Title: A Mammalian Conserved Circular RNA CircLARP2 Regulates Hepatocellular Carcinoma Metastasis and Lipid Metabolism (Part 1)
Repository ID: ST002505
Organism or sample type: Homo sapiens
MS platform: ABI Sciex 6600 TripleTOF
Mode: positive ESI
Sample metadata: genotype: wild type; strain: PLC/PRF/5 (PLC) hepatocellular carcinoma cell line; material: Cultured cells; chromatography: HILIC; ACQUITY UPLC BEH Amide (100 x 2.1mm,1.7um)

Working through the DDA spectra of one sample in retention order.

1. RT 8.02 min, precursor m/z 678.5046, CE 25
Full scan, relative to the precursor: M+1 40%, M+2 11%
86.0967 3
184.0728 100 C5H15NO4P+
678.5060 4 C36H73NO8P+ precursor
Call: Likely formula C36H72NO8P ([M+H]+, ion C36H73NO8P+).

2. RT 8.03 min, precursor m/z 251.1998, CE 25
81.0703 10 C6H9+ (loss of C10H18O2)
93.0701 7 C7H9+ (loss of C9H18O2)
95.0858 11 C7H11+ (loss of C9H16O2)
107.0857 8 C8H11+ (loss of C8H16O2)
109.1012 7 C8H13+ (loss of C8H14O2)
119.0855 7 C9H11+ (loss of C7H16O2)
121.1012 12 C9H13+ (loss of C7H14O2)
127.1116 7 C8H15O+ (loss of C8H12O)
133.1011 8 C10H13+ (loss of C6H14O2)
135.0803 10 C9H11O+ (loss of C7H16O)
135.1167 8 C10H15+ (loss of C6H12O2)
215.1792 21 C16H23+ (loss of 2 H2O)
233.1895 22 C16H25O+ (loss of H2O)
251.1999 100 C16H27O2+ precursor
Call: The ion is C16H27O2+.

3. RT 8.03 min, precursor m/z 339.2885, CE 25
81.0702 8 C6H9+
83.0859 9 C6H11+
85.1016 2 C6H13+
95.0858 10 C7H11+
97.1014 8 C7H13+
107.0857 3 C8H11+
109.1014 7 C8H13+
111.1170 3 C8H15+
121.1012 6 C9H13+
123.1167 3 C9H15+
135.1166 7 C10H15+
149.1323 3 C11H17+ (loss of C10H22O3)
265.2520 3 C18H33O+ (loss of C3H6O2)
339.2888 100 C21H39O3+ precursor
Call: The ion is C21H39O3+. Possibly formed in the source.

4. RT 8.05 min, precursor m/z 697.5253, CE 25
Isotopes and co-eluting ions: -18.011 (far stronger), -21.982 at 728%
86.0968 19 C5H12N+
146.9815 17 C2H5NaO4P+
474.4660 3
514.4587 100 C32H61NNaO2+ (loss of C5H14NO4P)
638.4502 83
697.5231 38 C37H75N2NaO6P+ precursor
Call: Lipid SM 32:1;O2 (C37H75N2O6P, [M+Na]+); chains and positions are not fixed.

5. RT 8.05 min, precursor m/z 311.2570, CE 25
81.0704 9 C6H9+
83.0860 10 C6H11+
95.0859 10 C7H11+
97.1014 6 C7H13+
107.0855 4 C8H11+
109.1014 5 C8H13+
121.1010 7 C9H13+ (loss of C10H22O3)
123.1164 4 C9H15+ (loss of C10H20O3)
135.1166 6 C10H15+ (loss of C9H20O3)
137.1322 3 C10H17+ (loss of C9H18O3)
149.1322 3 C11H17+ (loss of C8H18O3)
275.2002 6
293.2119 8
311.2578 100 C19H35O3+ precursor
Call: The ion is C19H35O3+.

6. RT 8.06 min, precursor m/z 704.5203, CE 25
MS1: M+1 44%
86.0968 3
184.0729 100 C5H15NO4P+
704.5219 2 C38H75NO8P+ precursor
Call: Lipid PC 30:1 (C38H74NO8P, [M+H]+); chains and positions are not fixed.

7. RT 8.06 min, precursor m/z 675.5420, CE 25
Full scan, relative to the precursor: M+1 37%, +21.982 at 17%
86.0968 3
184.0729 100 C5H15NO4P+
Call: Likely formula C37H75N2O6P ([M+H]+, ion C37H76N2O6P+).

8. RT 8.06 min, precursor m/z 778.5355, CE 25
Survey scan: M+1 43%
86.0968 4 C5H12N+
184.0729 100 C5H15NO4P+
778.5397 5 C44H77NO8P+ precursor
Call: Likely formula C44H76NO8P ([M+H]+, ion C44H77NO8P+).

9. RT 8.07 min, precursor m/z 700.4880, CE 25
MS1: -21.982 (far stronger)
86.0968 24 C5H12N+
95.0858 2
146.9814 81 C2H5NaO4P+
184.0729 100
211.2056 4
413.2053 3
495.4398 30
517.4216 47 C31H58NaO4+ (loss of C5H14NO4P)
641.4136 40
700.4871 43 C36H72NNaO8P+ precursor
Call: The ion is C36H72NNaO8P+.

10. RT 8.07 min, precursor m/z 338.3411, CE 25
81.0703 13 C6H9+
83.0859 17 C6H11+
95.0858 16 C7H11+
97.1014 20 C7H13+
109.1013 12 C8H13+
111.1170 11 C8H15+
114.0912 7 C6H12NO+
121.1009 9 C9H13+
135.1166 12 C10H15+
149.1322 10 C11H17+ (loss of C11H27NO)
163.1476 7 C12H19+ (loss of C10H25NO)
303.3038 22
321.3148 27 C22H41O+ (loss of NH3)
338.3410 100 C22H44NO+ precursor
Call: Likely formula C22H43NO ([M+H]+, ion C22H44NO+). Likely class: Fatty Acyls.

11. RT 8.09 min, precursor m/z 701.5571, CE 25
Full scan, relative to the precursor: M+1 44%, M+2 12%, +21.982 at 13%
86.0969 2
184.0729 100 C5H15NO4P+
Call: Likely formula C39H77N2O6P ([M+H]+, ion C39H78N2O6P+).

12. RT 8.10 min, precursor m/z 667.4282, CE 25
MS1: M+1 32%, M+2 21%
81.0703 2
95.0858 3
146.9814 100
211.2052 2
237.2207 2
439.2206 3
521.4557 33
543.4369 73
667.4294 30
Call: Unknown.

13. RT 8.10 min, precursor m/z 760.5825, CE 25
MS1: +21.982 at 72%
86.0968 5 C5H12N+
184.0729 100 C5H15NO4P+
476.3120 3
760.5927 5 C42H83NO8P+ precursor
Call: [M+H]+ of PC 34:1, C42H82NO8P (rule-based lipid annotation). Sum composition; the individual chains are not resolved.

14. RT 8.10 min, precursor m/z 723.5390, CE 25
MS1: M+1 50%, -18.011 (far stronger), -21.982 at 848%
86.0967 16 C5H12N+
146.9814 13 C2H5NaO4P+
450.2957 3
476.3102 4
500.4796 4
540.4741 100 C34H63NNaO2+ (loss of C5H14NO4P)
664.4662 80 C36H68NNaO6P+ (loss of C3H9N)
723.5394 40 C39H77N2NaO6P+ precursor
Call: Lipid SM 34:2;O2 (C39H77N2O6P, [M+Na]+); chains and positions are not fixed.

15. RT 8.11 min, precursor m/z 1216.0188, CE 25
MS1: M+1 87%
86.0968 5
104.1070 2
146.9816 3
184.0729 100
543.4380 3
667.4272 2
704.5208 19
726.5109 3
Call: Unknown.

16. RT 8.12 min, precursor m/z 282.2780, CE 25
81.0703 5 C6H9+
83.0860 8 C6H11+ (loss of C12H25NO)
95.0856 6 C7H11+ (loss of C11H25NO)
97.1014 9 C7H13+ (loss of C11H23NO)
109.1012 5 C8H13+ (loss of C10H23NO)
111.1168 5 C8H15+ (loss of C10H21NO)
114.0915 5 C6H12NO+ (loss of C12H24)
121.1010 4 C9H13+ (loss of C9H23NO)
128.1068 4 C7H14NO+ (loss of C11H22)
135.1165 6 C10H15+ (loss of C8H21NO)
149.1321 5 C11H17+ (loss of C7H19NO)
247.2415 14 C18H31+ (loss of H2O + NH3)
265.2518 14
282.2785 100 C18H36NO+ precursor
Call: The ion is C18H36NO+. Possibly formed in the source.

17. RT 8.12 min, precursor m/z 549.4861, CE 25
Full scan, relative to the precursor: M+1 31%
81.0703 13 C6H9+
83.0859 12 C6H11+
85.1016 8 C6H13+
95.0858 17 C7H11+
97.1014 10 C7H13+
109.1012 11 C8H13+
111.1170 5 C8H15+
121.1011 7 C9H13+
123.1168 7 C9H15+
135.1166 7 C10H15+
137.1321 5 C10H17+
237.2207 8 C16H29O+
239.2366 6 C16H31O+
549.4864 100 C35H65O4+ precursor
Call: Likely formula C35H66O5 ([M+H-H2O]+, ion C35H65O4+). Likely class: Glycerolipids.

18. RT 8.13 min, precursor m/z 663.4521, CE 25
184.0731 14
185.0759 3
383.1394 3
439.2026 19 C26H32O4P+
495.2647 100
551.3273 72 C34H48O4P+ (loss of C8H16)
607.3896 42 C38H56O4P+ (loss of C4H8)
663.4486 14 C42H64O4P+ precursor
Call: Level 2: Tris(2,4-di-tert-butylphenyl)phosphate | C42H63O4P | [M+H]+ | CC(C)(C)c1ccc(OP(=O)(Oc2ccc(C(C)(C)C)cc2C(C)(C)C)Oc2ccc(C(C)(C)C)cc2C(C)(C)C)c(C(C)(C)C)c1 Regioisomers cannot be ruled out by MS2.

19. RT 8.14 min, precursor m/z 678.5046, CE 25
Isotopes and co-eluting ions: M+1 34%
86.0967 2
184.0728 100 C5H15NO4P+
678.5057 5 C36H73NO8P+ precursor
Call: Likely formula C36H72NO8P ([M+H]+, ion C36H73NO8P+).

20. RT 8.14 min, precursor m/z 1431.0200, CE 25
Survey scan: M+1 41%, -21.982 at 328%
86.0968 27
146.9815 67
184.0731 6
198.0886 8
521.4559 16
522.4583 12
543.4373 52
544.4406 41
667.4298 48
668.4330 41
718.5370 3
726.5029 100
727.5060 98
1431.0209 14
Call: Unassigned.

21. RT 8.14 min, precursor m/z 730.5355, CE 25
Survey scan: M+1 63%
86.0968 3
184.0729 100 C5H15NO4P+
185.0764 2
730.5358 5 C40H77NO8P+ precursor
Call: The ion is C40H77NO8P+.

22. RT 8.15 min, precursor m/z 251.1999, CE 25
81.0702 9 C6H9+ (loss of C10H18O2)
93.0701 7 C7H9+ (loss of C9H18O2)
95.0857 11 C7H11+ (loss of C9H16O2)
107.0856 8 C8H11+ (loss of C8H16O2)
109.1014 8 C8H13+ (loss of C8H14O2)
119.0854 7 C9H11+ (loss of C7H16O2)
121.1012 11 C9H13+ (loss of C7H14O2)
127.1115 8 C8H15O+ (loss of C8H12O)
133.1009 9 C10H13+ (loss of C6H14O2)
135.0802 10 C9H11O+ (loss of C7H16O)
135.1165 7 C10H15+ (loss of C6H12O2)
215.1790 20 C16H23+ (loss of 2 H2O)
233.1896 24 C16H25O+ (loss of H2O)
251.2000 100 C16H27O2+ precursor
Call: The ion is C16H27O2+.

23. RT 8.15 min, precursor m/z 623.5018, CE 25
79.0546 13 C6H7+
81.0703 17 C6H9+
83.0859 11 C6H11+
85.1016 12 C6H13+
91.0545 18 C7H7+
93.0701 16 C7H9+
95.0858 24 C7H11+
105.0700 10 C8H9+
109.1013 14 C8H13+
117.0698 10 C9H9+
119.0855 13 C9H11+
131.0853 13 C10H11+
145.1008 9 C11H13+
623.5065 100 C41H67O4+ precursor
Call: Likely formula C41H68O5 ([M+H-H2O]+, ion C41H67O4+).

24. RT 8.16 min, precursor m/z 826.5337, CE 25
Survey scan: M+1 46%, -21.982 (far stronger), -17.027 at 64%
86.0968 19 C5H12N+
146.9815 30 C2H5NaO4P+
184.0730 30
305.9797 16
513.2374 2
549.4865 5
621.4871 10
643.4680 100 C34H69NaO7P+ (loss of C12H9NO)
767.4604 44 C43H69NaO8P+ (loss of C3H9N)
826.5421 29 C46H78NNaO8P+ precursor
Call: Likely formula C46H78NO8P ([M+Na]+, ion C46H78NNaO8P+). Likely class: Glycerophospholipids.

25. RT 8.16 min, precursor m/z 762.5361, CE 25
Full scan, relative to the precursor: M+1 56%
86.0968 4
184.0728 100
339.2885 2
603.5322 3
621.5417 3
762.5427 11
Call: Unknown.

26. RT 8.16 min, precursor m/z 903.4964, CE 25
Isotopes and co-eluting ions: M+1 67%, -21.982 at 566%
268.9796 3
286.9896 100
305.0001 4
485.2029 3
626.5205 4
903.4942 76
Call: Unassigned.

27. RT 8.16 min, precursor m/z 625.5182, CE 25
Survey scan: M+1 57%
81.0703 26 C6H9+
83.0859 15 C6H11+
91.0545 16 C7H7+
93.0702 18 C7H9+
95.0858 34 C7H11+
97.1014 13 C7H13+
109.1014 18 C8H13+
119.0856 14 C9H11+
121.1012 18 C9H13+
133.1011 12 C10H13+
135.1166 11 C10H15+
203.1792 12 C15H23+
339.2888 74 C21H39O3+
625.5178 100 C41H69O4+ precursor
Call: The ion is C41H69O4+.

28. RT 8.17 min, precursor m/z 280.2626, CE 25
81.0702 3 C6H9+ (loss of C12H25NO)
83.0858 2 C6H11+ (loss of C12H23NO)
95.0861 6 C7H11+ (loss of C11H23NO)
97.1014 2 C7H13+ (loss of C11H21NO)
109.1013 4 C8H13+ (loss of C10H21NO)
121.1007 2 C9H13+ (loss of C9H21NO)
123.1165 3 C9H15+ (loss of C9H19NO)
149.0230 4
150.0265 5
244.2128 2
245.2250 6
262.2253 5
263.2363 6 C18H31O+ (loss of NH3)
280.2630 100 C18H34NO+ precursor
Call: The ion is C18H34NO+.

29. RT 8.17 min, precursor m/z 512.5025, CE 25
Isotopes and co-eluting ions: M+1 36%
228.2320 2 C14H30NO+
256.2628 28 C16H34NO+
274.2734 1 C16H36NO2+
283.2625 22 C18H35O2+
311.2934 2
512.5026 100 C32H66NO3+ precursor
Call: The ion is C32H66NO3+.

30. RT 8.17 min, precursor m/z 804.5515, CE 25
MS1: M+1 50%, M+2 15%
86.0968 4
184.0729 100 C5H15NO4P+
804.5524 4 C46H79NO8P+ precursor
Call: Lipid PC 38:7 (C46H78NO8P, [M+H]+); chains and positions are not fixed.
